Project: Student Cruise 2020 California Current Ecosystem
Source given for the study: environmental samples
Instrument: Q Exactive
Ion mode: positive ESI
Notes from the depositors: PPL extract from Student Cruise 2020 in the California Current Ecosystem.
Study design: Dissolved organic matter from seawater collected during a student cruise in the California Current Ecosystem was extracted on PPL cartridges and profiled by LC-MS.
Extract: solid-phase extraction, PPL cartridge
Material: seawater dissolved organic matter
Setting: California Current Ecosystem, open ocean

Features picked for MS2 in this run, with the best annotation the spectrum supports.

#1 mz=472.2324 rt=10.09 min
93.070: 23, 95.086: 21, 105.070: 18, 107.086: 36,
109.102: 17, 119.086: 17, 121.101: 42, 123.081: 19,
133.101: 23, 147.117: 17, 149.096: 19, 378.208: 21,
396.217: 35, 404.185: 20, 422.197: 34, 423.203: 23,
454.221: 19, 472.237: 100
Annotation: Ion formula probably C26H34NO7+. Estimated probability 0.80.
Peak assignments: 93.070 C7H9+ | 95.086 C7H11+ | 105.070 C8H9+ | 107.086 C8H11+ | 109.102 C8H13+ | 119.086 C9H11+ | 121.101 C9H13+ | 123.081 C8H11O+ | 133.101 C10H13+ | 147.117 C11H15+ | 149.096 C10H13O+ | 378.208 C24H28NO3+ (C2H6O4 lost) | 396.217 C24H30NO4+ (C2H4O3 lost) | 404.185 C22H28O7+• | 422.197 C25H28NO5+ (CH6O2 lost) | 472.237 C26H34NO7+ (precursor)

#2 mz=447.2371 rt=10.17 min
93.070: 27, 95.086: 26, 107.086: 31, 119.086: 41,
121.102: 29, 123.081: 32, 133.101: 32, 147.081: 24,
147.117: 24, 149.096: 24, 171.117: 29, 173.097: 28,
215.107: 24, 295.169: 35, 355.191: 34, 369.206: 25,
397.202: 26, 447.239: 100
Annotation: The ion is C25H35O7+. Estimated probability 0.98.
Peak assignments: 93.070 C7H9+ | 95.086 C7H11+ | 107.086 C8H11+ | 119.086 C9H11+ | 121.102 C9H13+ | 123.081 C8H11O+ | 133.101 C10H13+ | 147.081 C10H11O+ | 147.117 C11H15+ | 149.096 C10H13O+ | 171.117 C13H15+ | 173.097 C12H13O+ | 215.107 C14H15O2+ | 295.169 C20H23O2+ | 355.191 C22H27O4+ (C3H8O3 lost) | 369.206 C23H29O4+ (C2H6O3 lost) | 397.202 C24H29O5+ (CH6O2 lost) | 447.239 C25H35O7+ (precursor)

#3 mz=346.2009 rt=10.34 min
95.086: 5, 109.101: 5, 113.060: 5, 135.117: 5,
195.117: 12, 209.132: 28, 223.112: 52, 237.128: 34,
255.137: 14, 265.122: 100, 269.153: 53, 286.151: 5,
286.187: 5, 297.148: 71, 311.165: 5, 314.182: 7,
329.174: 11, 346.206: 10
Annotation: Ion C20H28NO4+, likely [M+NH4]+ of C20H24O4; structure open. Estimated probability 0.98.
Peak assignments: 95.086 C7H11+ | 109.101 C8H13+ | 113.060 C6H9O2+ | 135.117 C10H15+ | 195.117 C15H15+ | 209.132 C16H17+ | 237.128 C17H17O+ | 265.122 C18H17O2+ (C2H11NO2 lost) | 269.153 C18H21O2+ (C2H7NO2 lost) | 311.165 C20H23O3+ (H2O + NH3 lost) | 346.206 C20H28NO4+ (precursor)

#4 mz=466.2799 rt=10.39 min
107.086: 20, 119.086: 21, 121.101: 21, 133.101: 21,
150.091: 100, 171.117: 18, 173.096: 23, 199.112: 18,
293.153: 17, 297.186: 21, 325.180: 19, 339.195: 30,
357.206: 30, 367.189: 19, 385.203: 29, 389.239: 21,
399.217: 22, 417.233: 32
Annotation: The ion is C25H40NO7+. Estimated probability 0.99.
Peak assignments: 107.086 C8H11+ | 119.086 C9H11+ | 121.101 C9H13+ | 133.101 C10H13+ | 150.091 C9H12NO+ | 171.117 C13H15+ | 173.096 C12H13O+ | 199.112 C14H15O+ | 339.195 C22H27O3+ | 357.206 C22H29O4+ | 385.203 C23H29O5+ (C2H11NO2 lost) | 399.217 C24H31O5+ (CH9NO2 lost)

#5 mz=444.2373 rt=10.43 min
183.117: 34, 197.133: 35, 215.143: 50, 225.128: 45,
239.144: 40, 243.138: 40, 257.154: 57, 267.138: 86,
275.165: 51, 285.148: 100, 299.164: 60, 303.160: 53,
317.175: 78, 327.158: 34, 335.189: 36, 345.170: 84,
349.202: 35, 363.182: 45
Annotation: The ion is C25H34NO6+. Estimated probability 0.97.
Peak assignments: 183.117 C14H15+ | 197.133 C15H17+ | 215.143 C15H19O+ | 225.128 C16H17O+ | 239.144 C17H19O+ | 243.138 C16H19O2+ | 257.154 C17H21O2+ | 267.138 C18H19O2+ | 275.165 C17H23O3+ | 285.148 C18H21O3+ | 299.164 C19H23O3+ | 303.160 C18H23O4+ | 317.175 C19H25O4+ | 335.189 C22H25NO2+• | 345.170 C20H25O5+ (C5H9NO lost) | 349.202 C20H29O5+ (C5H5NO lost) | 363.182 C20H27O6+ (C5H7N lost)

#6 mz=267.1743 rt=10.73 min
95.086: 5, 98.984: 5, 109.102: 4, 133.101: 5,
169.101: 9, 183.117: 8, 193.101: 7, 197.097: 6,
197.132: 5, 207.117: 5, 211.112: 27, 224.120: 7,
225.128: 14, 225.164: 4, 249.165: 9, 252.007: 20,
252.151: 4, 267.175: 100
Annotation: The ion is C19H23O+. Estimated probability 1.00.
Peak assignments: 95.086 C7H11+ | 109.102 C8H13+ | 133.101 C10H13+ | 169.101 C13H13+ (C6H10O lost) | 183.117 C14H15+ (C5H8O lost) | 193.101 C15H13+ (C4H10O lost) | 197.097 C14H13O+ (C5H10 lost) | 197.132 C15H17+ (C4H6O lost) | 207.117 C16H15+ (C3H8O lost) | 211.112 C15H15O+ (C4H8 lost) | 224.120 C16H16O+• | 225.128 C16H17O+ (C3H6 lost) | 225.164 C17H21+ (C2H2O lost) | 249.165 C19H21+ (H2O lost) | 252.151 C18H20O+• | 267.175 C19H23O+ (precursor)

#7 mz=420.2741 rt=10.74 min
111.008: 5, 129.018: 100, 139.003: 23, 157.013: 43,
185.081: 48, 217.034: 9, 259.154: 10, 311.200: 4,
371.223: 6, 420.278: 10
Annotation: Ion formula probably C24H38NO5+. Estimated probability 0.89.
Peak assignments: 111.008 C5H3O3+ | 129.018 C5H5O4+ | 157.013 C6H5O5+ | 185.081 C9H13O4+ | 259.154 C13H23O5+ | 371.223 C23H31O4+ (CH7NO lost) | 420.278 C24H38NO5+ (precursor)

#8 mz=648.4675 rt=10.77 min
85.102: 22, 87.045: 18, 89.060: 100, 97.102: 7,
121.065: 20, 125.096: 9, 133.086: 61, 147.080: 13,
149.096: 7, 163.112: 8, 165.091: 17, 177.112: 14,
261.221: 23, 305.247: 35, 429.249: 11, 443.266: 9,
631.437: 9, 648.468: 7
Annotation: Ion C34H66NO10+, likely [M+NH4]+ of C34H62O10; structure open. Estimated probability 0.96.
Peak assignments: 85.102 C6H13+ | 87.045 C4H7O2+ | 97.102 C7H13+ | 121.065 C8H9O+ | 125.096 C8H13O+ | 147.080 C10H11O+ | 149.096 C10H13O+ | 163.112 C11H15O+ | 165.091 C10H13O2+ | 648.468 C34H66NO10+ (precursor)

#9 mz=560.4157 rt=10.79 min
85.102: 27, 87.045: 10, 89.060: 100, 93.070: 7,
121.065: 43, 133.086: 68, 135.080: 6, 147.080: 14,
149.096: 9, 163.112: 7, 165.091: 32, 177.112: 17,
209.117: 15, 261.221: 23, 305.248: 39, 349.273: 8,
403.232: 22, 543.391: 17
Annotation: Ion C30H58NO8+, likely [M+NH4]+ of C30H54O8; structure open. Estimated probability 0.99.
Peak assignments: 85.102 C6H13+ | 87.045 C4H7O2+ | 93.070 C7H9+ | 121.065 C8H9O+ | 135.080 C9H11O+ | 147.080 C10H11O+ | 149.096 C10H13O+ | 163.112 C11H15O+ | 165.091 C10H13O2+ | 209.117 C12H17O3+ | 305.248 C20H33O2+ | 543.391 C30H55O8+ (NH3 lost)

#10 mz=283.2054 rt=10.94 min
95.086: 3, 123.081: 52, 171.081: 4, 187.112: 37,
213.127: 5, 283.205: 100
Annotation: The ion is C20H27O+. Estimated probability 1.00.
Peak assignments: 95.086 C7H11+ | 123.081 C8H11O+ | 171.081 C12H11O+ | 187.112 C13H15O+ (C7H12 lost) | 213.127 C15H17O+ (C5H10 lost) | 283.205 C20H27O+ (precursor)

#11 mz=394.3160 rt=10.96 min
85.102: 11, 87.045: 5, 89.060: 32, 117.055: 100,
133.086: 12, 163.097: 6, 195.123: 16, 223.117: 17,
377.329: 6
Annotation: Ion C20H44NO6+, likely [M+NH4]+ of C20H40O6; structure open. Likely class: Carboxylic acids and derivatives. Estimated probability 0.99.
Structure candidates for C20H40O6 [M+NH4]+, most likely first: 0.12 CCCCCCCCCCCOCCOCCOCCOCC(=O)OC (in silico) | 0.88 not listed
Peak assignments: 85.102 C6H13+ | 87.045 C4H7O2+ | 89.060 C4H9O2+ | 117.055 C5H9O3+ | 133.086 C6H13O3+ | 163.097 C7H15O4+ | 195.123 C8H19O5+ | 223.117 C9H19O6+

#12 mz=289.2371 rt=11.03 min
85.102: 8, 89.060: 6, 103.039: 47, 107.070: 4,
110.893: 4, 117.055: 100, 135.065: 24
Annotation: Ion C16H33O4+, likely [M+H]+ of C16H32O4; structure open. Estimated probability 0.96.
Peak assignments: 85.102 C6H13+ | 103.039 C4H7O3+ | 107.070 C4H11O3+ | 117.055 C5H9O3+ | 135.065 C5H11O4+

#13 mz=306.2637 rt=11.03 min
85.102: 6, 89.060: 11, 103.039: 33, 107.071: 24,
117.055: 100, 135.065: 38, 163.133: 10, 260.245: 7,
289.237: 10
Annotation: The ion is C16H36NO4+. Estimated probability 0.99.
Peak assignments: 85.102 C6H13+ | 103.039 C4H7O3+ | 107.071 C4H11O3+ | 117.055 C5H9O3+ | 135.065 C5H11O4+ | 163.133 C8H19O3+

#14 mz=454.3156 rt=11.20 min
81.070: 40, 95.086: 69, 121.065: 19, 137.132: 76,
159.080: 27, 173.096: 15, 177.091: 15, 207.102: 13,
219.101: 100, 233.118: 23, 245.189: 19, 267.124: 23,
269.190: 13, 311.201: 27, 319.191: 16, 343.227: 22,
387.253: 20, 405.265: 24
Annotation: Ion C25H44NO6+, likely [M+NH4]+ of C25H40O6; structure open. Estimated probability 0.97.
Peak assignments: 81.070 C6H9+ | 95.086 C7H11+ | 121.065 C8H9O+ | 137.132 C10H17+ | 159.080 C11H11O+ | 173.096 C12H13O+ | 177.091 C11H13O2+ | 207.102 C12H15O3+ | 219.101 C13H15O3+ | 233.118 C14H17O3+ | 267.124 C14H19O5+ | 343.227 C22H31O3+ | 387.253 C24H35O4+ (CH9NO2 lost) | 405.265 C24H37O5+ (CH7NO lost)

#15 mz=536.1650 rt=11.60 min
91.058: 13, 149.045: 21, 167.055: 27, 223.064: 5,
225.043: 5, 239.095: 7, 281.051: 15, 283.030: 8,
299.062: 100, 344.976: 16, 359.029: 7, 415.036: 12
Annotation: Unknown.

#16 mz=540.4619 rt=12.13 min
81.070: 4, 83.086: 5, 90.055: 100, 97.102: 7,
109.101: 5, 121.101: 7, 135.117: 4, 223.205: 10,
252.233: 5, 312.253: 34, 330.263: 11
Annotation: Ion C32H62NO5+, likely [M+H]+ of C32H61NO5; structure open. Likely class: Carboxylic acids and derivatives. Estimated probability 0.98.
Peak assignments: 81.070 C6H9+ | 83.086 C6H11+ | 90.055 C3H8NO2+ | 97.102 C7H13+ | 109.101 C8H13+ | 121.101 C9H13+ | 135.117 C10H15+ | 252.233 C16H30NO+
